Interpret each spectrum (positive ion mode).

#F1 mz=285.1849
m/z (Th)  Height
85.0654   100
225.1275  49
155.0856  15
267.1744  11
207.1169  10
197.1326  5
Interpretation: Composition C19H25O2+; not identified further. Estimated probability 1.00. Observed at 603 s.
Peak assignments: 85.0654 = C5H9O+; 155.0856 = C12H11+; 197.1326 = C15H17+ (loss of C4H8O2); 207.1169 = C16H15+ (loss of C3H10O2); 225.1275 = C16H17O+ (loss of C3H8O); 267.1744 = C19H23O+ (loss of H2O)

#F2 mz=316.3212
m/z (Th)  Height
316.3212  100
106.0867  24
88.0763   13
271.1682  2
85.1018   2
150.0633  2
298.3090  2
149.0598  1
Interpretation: Composition C19H42NO2+; not identified further. Estimated probability 0.99. Observed at 598 s.
Peak assignments: 85.1018 = C6H13+; 316.3212 = C19H42NO2+ (precursor)

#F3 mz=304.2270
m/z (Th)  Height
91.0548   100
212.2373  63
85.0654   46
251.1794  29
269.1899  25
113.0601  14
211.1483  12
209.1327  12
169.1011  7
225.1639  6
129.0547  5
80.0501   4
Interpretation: Composition C19H30NO2+; not identified further. Estimated probability 0.99. Observed at 615 s.
Peak assignments: 85.0654 = C5H9O+; 91.0548 = C7H7+; 113.0601 = C6H9O2+; 209.1327 = C16H17+ (loss of C3H13NO2); 211.1483 = C16H19+ (loss of C3H11NO2); 225.1639 = C17H21+ (loss of C2H9NO2); 251.1794 = C19H23+ (loss of 2 H2O + NH3); 269.1899 = C19H25O+ (loss of H2O + NH3)

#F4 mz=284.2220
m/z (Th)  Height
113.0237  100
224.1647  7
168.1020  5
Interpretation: Tentative composition C16H30NO3+. Estimated probability 0.86. Observed at 609 s.
Peak assignments: 113.0237 = C5H5O3+; 168.1020 = C9H14NO2+; 224.1647 = C13H22NO2+ (loss of C3H8O)

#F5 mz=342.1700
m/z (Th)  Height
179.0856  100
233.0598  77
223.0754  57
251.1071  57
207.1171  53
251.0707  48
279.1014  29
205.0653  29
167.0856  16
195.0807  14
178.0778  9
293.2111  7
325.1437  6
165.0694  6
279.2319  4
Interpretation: Ion C20H24NO4+, likely [M+NH4]+ of C20H20O4; structure open. Estimated probability 0.98. Observed at 618 s.
Possible structures for C20H20O4 [M+NH4]+ (probability): diethyl (E)-2,3-diphenylbut-2-enedioate, CCOC(=O)C(=C(C(=O)OCC)c1ccccc1)c1ccccc1, p=0.50; diethyl 9,10-dihydrophenanthrene-4,5-dicarboxylate, CCOC(=O)c1cccc2c1-c1c(cccc1C(=O)OCC)CC2, p=0.03; none of these, p=0.47
Peak assignments: 165.0694 = C13H9+; 167.0856 = C13H11+; 179.0856 = C14H11+; 195.0807 = C14H11O+; 207.1171 = C16H15+; 223.0754 = C15H11O2+; 251.1071 = C17H15O2+ (loss of C3H9NO2); 279.1014 = C18H15O3+ (loss of C2H9NO); 325.1437 = C20H21O4+ (loss of NH3)

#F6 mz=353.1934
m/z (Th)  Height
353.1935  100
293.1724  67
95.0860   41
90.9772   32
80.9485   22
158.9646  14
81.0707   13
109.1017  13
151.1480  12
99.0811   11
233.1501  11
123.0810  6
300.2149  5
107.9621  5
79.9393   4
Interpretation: Ion C17H30NaO6+, likely [M+Na]+ of C17H30O6; structure open. Estimated probability 0.99. Observed at 605 s.
Peak assignments: 81.0707 = C6H9+; 95.0860 = C7H11+; 99.0811 = C6H11O+; 109.1017 = C8H13+; 123.0810 = C8H11O+; 151.1480 = C11H19+; 293.1724 = C15H26NaO4+ (loss of C2H4O2); 353.1935 = C17H30NaO6+ (precursor)

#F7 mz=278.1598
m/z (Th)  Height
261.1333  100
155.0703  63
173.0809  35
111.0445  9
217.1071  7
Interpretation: Composition C12H24NO6+; not identified further. Estimated probability 1.00. Observed at 301 s.
Peak assignments: 111.0445 = C6H7O2+; 173.0809 = C8H13O4+; 217.1071 = C10H17O5+ (loss of C2H7NO); 261.1333 = C12H21O6+ (loss of NH3)

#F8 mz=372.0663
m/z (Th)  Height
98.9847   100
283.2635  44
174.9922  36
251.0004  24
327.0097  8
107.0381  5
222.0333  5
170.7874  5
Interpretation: Not annotated. Observed at 558 s.

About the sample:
Source given for the study: environmental samples
Mass spectrometer: Q Exactive
Material: seawater dissolved organic matter
Method: acidic mobile phase
Setting: surface seawater, pier
Study: 2D-DOM I
Repository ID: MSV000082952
